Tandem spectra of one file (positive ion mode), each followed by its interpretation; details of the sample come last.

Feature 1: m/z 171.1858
	55.0547 -- 1
	72.0447 -- 2
	72.0811 -- 11 C4H10N+ loss of C6H13N
	86.0966 -- 5 C5H12N+ loss of C5H11N
	88.9527 -- 9
	89.0711 -- 2
	100.1122 -- 100 C6H14N+ loss of C4H9N
	101.1156 -- 6
	106.9633 -- 1
	113.1075 -- 9 C6H13N2+ loss of C4H10
	128.1438 -- 4
	130.0172 -- 1
	130.9668 -- 1
	142.1468 -- 32
	143.1499 -- 3
	148.9772 -- 1
	171.1857 -- 10 C10H23N2+ precursor
Likely formula C10H22N2 ([M+H]+, ion C10H23N2+). Retention time: 4.0 min.
Candidates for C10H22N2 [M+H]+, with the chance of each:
  N,N,N',N'-tetraethylethene-1,2-diamine, CCN(C=CN(CC)CC)CC, p=0.17
  other, p=0.83

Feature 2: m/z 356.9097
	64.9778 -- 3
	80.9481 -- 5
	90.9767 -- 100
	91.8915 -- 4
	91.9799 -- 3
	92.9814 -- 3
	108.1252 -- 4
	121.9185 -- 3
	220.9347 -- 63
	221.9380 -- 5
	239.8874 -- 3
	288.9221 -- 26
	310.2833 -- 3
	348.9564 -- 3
No annotation. Retention time: 4.3 min.

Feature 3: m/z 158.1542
	55.9349 -- 3
	57.0704 -- 9 C4H9+
	70.0654 -- 4 C4H8N+ loss of C5H12O
	72.0811 -- 21 C4H10N+ loss of C5H10O
	90.9767 -- 14
	98.0965 -- 11 C6H12N+ loss of C3H8O
	102.0915 -- 42 C5H12NO+ loss of C4H8
	103.0948 -- 2
	106.9921 -- 4
	113.1074 -- 4
	113.9639 -- 6
	114.0915 -- 4 C6H12NO+ loss of C3H8
	115.1232 -- 2
	116.1071 -- 2 C6H14NO+ loss of C3H6
	125.0028 -- 4
	128.9510 -- 3
	141.1389 -- 4
	158.1541 -- 100 C9H20NO+ precursor
Likely formula C9H19NO ([M+H]+, ion C9H20NO+). Retention time: 4.1 min.
Candidates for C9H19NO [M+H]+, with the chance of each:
  N-(2-methylpropyl)pentanamide, CCCCC(=O)NCC(C)C, p=0.11
  3-methyl-N-(2-methylpropyl)butanamide, CC(C)CNC(=O)CC(C)C, p=0.08
  N,N-dibutylformamide, CCCCN(C=O)CCCC, p=0.04
  other, p=0.77

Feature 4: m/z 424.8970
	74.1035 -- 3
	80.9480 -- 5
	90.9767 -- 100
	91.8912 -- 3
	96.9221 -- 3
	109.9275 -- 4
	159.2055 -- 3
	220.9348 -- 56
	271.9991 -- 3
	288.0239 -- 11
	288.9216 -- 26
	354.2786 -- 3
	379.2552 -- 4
Unassigned. Retention time: 4.2 min.

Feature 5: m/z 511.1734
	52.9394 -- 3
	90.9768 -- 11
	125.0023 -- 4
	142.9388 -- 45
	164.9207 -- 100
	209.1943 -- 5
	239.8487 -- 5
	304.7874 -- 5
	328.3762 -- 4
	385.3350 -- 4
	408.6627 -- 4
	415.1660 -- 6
Unassigned. Retention time: 4.4 min.

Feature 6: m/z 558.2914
	90.9767 -- 5
	107.0858 -- 7 C8H11+
	159.1170 -- 7 C12H15+
	165.0912 -- 76 C10H13O2+
	166.0943 -- 5
	177.0913 -- 10 C11H13O2+
	177.1278 -- 11 C12H17O+
	191.1073 -- 8 C12H15O2+
	199.1123 -- 9 C14H15O+
	203.1070 -- 39 C13H15O2+
	205.1225 -- 12 C13H17O2+
	217.1227 -- 11 C14H17O2+
	301.2166 -- 6 C20H29O2+
	311.2004 -- 11
	329.2112 -- 33 C21H29O3+
	330.2153 -- 15
	347.2218 -- 100 C21H31O4+
	348.2254 -- 27
Likely formula C27H40O11 ([M+NH4]+, ion C27H44NO11+). Retention time: 4.1 min.

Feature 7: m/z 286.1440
	69.0702 -- 4 C5H9+
	81.0702 -- 2
	82.9451 -- 6
	83.0857 -- 2
	84.0810 -- 4 C5H10N+ tetrahydropyridinium (piperidine type)
	112.0760 -- 4 C6H10NO+ (piece *C(=O)N1CCCCC1)
	115.0542 -- 4 C9H7+
	123.0472 -- 2
	135.0443 -- 20 C8H7O2+
	136.0475 -- 3
	143.0494 -- 6 C10H7O+
	151.0993 -- 3
	159.0435 -- 3 C10H7O2+
	171.0443 -- 6 C11H7O2+
	193.8848 -- 3
	201.0550 -- 100 C12H9O3+ (piece *C(=O)C=CC=Cc1ccc2c(c1)OCO2)
	202.0584 -- 14
	286.1439 -- 74 C17H20NO3+ precursor
[M+H]+, C17H19NO3, N1(C(=O)C=CC=Cc2ccc3c(c2)OCO3)CCCCC1, Piperine [level 2]. Retention time: 4.6 min.

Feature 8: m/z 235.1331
	57.0704 -- 100 C4H9+
	90.9768 -- 9
	91.8903 -- 6
	107.8910 -- 6
	112.9281 -- 5
	126.1282 -- 6
	151.0756 -- 7 C9H11O2+ loss of C5H8O
	152.9474 -- 11
	161.0600 -- 14 C10H9O2+ loss of C4H10O
	170.7864 -- 6
	172.9779 -- 12
	179.0704 -- 62 C10H11O3+ loss of C4H8
	186.7849 -- 5
	199.9398 -- 6
	210.8067 -- 7
	217.1224 -- 9 C14H17O2+ loss of H2O
	218.1269 -- 6
	235.1330 -- 84 C14H19O3+ precursor
Likely formula C14H18O3 ([M+H]+, ion C14H19O3+). Retention time: 4.7 min.
Candidates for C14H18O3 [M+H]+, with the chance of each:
  7-tert-butyl-5,8-dihydroxy-3,4-dihydro-2H-naphthalen-1-one, CC(C)(C)c1cc(O)c2c(c1O)C(=O)CCC2, p=0.09
  1-(3-acetyl-5-tert-butyl-2-hydroxyphenyl)ethanone, CC(=O)c1cc(C(C)(C)C)cc(C(C)=O)c1O, p=0.04
  CC(C)(C)c1cc(C(=O)O)c(O)c2c1CCC2, p=0.04
  other, p=0.83

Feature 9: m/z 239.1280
	59.0496 -- 9 C3H7O+
	69.0701 -- 2
	84.9599 -- 5
	89.0599 -- 5 C4H9O2+
	96.0807 -- 3
	100.1121 -- 7
	105.0336 -- 100 C7H5O+
	106.0370 -- 7
	109.0651 -- 3
	109.1014 -- 3
	123.0805 -- 4
	137.0605 -- 2
	147.0682 -- 5
	163.0754 -- 92 C10H11O2+ loss of C3H8O2
	164.0789 -- 12
	167.1539 -- 4
	181.0500 -- 4
	216.9511 -- 4
Likely formula C13H18O4 ([M+H]+, ion C13H19O4+). Retention time: 3.8 min.
Candidates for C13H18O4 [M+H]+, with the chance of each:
  2-[2-(2-methoxyethoxy)ethoxy]-1-phenylethanone, COCCOCCOCC(=O)c1ccccc1, p=0.14
  1-(2-hydroxypropoxy)propan-2-yl benzoate, CC(O)COCC(C)OC(=O)c1ccccc1, p=0.09
  other, p=0.77

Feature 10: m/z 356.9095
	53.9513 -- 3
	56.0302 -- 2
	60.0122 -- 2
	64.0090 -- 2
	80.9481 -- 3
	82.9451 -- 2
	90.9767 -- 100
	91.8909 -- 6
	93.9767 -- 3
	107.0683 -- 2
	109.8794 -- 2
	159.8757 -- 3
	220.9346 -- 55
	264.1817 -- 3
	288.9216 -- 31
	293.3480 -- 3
Unknown. Retention time: 4.6 min.

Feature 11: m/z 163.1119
	105.0337 -- 5 C7H5O+ loss of C4H10
	107.0493 -- 100 C7H7O+ loss of C4H8
	108.0526 -- 8
	135.0807 -- 55 C9H11O+ loss of C2H4
	136.0841 -- 6
	140.0300 -- 1
	163.1118 -- 28 C11H15O+ precursor
The ion is C11H15O+. Retention time: 3.9 min.
Candidates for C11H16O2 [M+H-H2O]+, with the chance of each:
  1-(4-ethoxyphenyl)propan-1-ol, CCOc1ccc(C(O)CC)cc1, p=0.18
  other, p=0.82

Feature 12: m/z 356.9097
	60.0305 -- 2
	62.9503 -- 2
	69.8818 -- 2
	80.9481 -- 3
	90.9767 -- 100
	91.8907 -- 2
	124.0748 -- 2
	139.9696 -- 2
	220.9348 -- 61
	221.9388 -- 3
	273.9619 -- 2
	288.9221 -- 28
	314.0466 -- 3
Unassigned. Retention time: 4.4 min.

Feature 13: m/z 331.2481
	67.0546 -- 29 C5H7+
	80.9480 -- 66
	85.1012 -- 70 C6H13+
	95.0856 -- 69 C7H11+
	107.0857 -- 30 C8H11+
	113.0963 -- 68 C7H13O+
	121.1015 -- 51 C9H13+
	125.0965 -- 22 C8H13O+
	128.9537 -- 50
	135.0029 -- 23
	139.1120 -- 34 C9H15O+
	147.1169 -- 34 C11H15+
	157.1222 -- 24 C9H17O2+
	165.1276 -- 29 C11H17O+
	185.1177 -- 26 C10H17O3+
	277.2164 -- 58 C18H29O2+ loss of 3 H2O
	278.2196 -- 24
	295.2270 -- 100 C18H31O3+ loss of 2 H2O
Likely formula C18H34O5 ([M+H]+, ion C18H35O5+). Retention time: 4.5 min.

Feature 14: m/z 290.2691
	56.0500 -- 6 C3H6N+
	57.0704 -- 2 C4H9+
	58.0656 -- 4 C3H8N+
	71.0857 -- 2 C5H11+
	74.0603 -- 6 C3H8NO+
	79.9296 -- 1
	86.0602 -- 1
	88.0759 -- 4 C4H10NO+
	90.9767 -- 5
	91.8909 -- 1
	118.0865 -- 3 C5H12NO2+
	122.0814 -- 8 C4H12NO3+
	172.2163 -- 1
	193.8763 -- 1
	242.2479 -- 36 C15H32NO+ loss of CH4O2
	243.2517 -- 5
	272.2578 -- 2
	290.2691 -- 100 C16H36NO3+ precursor
Likely formula C16H35NO3 ([M+H]+, ion C16H36NO3+). Retention time: 4.3 min.
Candidates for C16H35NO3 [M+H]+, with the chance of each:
  N,N-bis(2-hydroxyethyl)dodecan-1-amine oxide, CCCCCCCCCCCC[N+]([O-])(CCO)CCO, p=0.49
  other, p=0.51

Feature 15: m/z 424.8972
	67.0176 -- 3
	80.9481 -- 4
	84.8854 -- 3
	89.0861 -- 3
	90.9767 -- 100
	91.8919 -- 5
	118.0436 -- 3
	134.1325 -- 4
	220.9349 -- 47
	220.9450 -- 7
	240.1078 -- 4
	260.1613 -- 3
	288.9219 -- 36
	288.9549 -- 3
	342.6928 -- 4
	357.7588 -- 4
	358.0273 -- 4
Not annotated. Retention time: 4.8 min.

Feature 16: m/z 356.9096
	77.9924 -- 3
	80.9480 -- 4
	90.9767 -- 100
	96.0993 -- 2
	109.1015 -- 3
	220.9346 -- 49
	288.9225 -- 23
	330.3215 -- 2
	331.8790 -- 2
Unknown. Retention time: 4.1 min.

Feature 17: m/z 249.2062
	54.0548 -- 1
	57.0340 -- 3
	57.0704 -- 14 C4H9+
	58.9110 -- 1
	59.0496 -- 100 C3H7O+
	60.0529 -- 3
	92.9511 -- 1
	95.9047 -- 1
	115.1120 -- 4 C7H15O+
	117.0912 -- 3
	121.0288 -- 3
	131.0150 -- 1
	149.0599 -- 22
	173.1541 -- 3
	176.0556 -- 1
	205.1226 -- 13
	223.8702 -- 1
	233.1175 -- 9
Likely formula C13H28O4 ([M+H]+, ion C13H29O4+). Retention time: 4.1 min.
Candidates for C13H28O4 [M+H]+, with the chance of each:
  Tri(propylene glycol) butyl ether, CCCCOCC(C)OCC(C)OCC(C)O, p=0.08
  2-[2-(2-butoxypropoxy)propoxy]propan-1-ol, CCCCOC(C)COC(C)COC(C)CO, p=0.04
  3-[3-(3-butoxypropoxy)propoxy]propan-1-ol, CCCCOCCCOCCCOCCCO, p=0.04
  other, p=0.84

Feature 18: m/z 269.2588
	55.0548 -- 6 C4H7+
	57.0703 -- 8 C4H9+
	60.0448 -- 4 C2H6NO+
	61.0401 -- 17
	69.0702 -- 29 C5H9+
	71.0859 -- 5 C5H11+
	73.0399 -- 80 C2H5N2O+
	80.9480 -- 6
	81.0700 -- 5 C6H9+
	83.0857 -- 22 C6H11+
	85.1014 -- 6 C6H13+
	95.0856 -- 4 C7H11+
	97.1013 -- 19 C7H13+
	111.1170 -- 11 C8H15+
	135.0029 -- 4
	226.2530 -- 12 C15H32N+ loss of HNCO
	227.2564 -- 6
	269.2586 -- 100 C16H33N2O+ precursor
Likely formula C16H32N2O ([M+H]+, ion C16H33N2O+). Retention time: 4.7 min.

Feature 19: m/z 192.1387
	58.0656 -- 6 C3H8N+
	72.0447 -- 3
	82.0141 -- 2
	86.9929 -- 3
	100.0243 -- 4
	100.0757 -- 6 C5H10NO+ loss of C7H8
	107.9601 -- 2
	110.0088 -- 8
	119.0494 -- 100 C8H7O+ loss of C4H11N
	120.0527 -- 8
	128.0195 -- 45
	129.0198 -- 6
	130.0170 -- 5
	133.0651 -- 4
	135.0444 -- 14
	146.0302 -- 5
	151.0355 -- 3
	192.1386 -- 77 C12H18NO+ precursor
The ion is C12H18NO+. Class: Benzene and substituted derivatives. Retention time: 4.1 min.

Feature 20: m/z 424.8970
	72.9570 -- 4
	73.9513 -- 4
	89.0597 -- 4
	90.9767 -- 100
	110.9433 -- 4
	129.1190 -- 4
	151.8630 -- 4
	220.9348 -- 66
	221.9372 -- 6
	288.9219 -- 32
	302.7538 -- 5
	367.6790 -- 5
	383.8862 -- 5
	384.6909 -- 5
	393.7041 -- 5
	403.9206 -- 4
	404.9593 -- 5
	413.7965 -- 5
Unassigned. Retention time: 3.9 min.

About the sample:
Sample origin: Homo sapiens
Acquired on: Q Exactive
Material: serum
Project: U19 T1000 Serum Untargeted Metabolomics
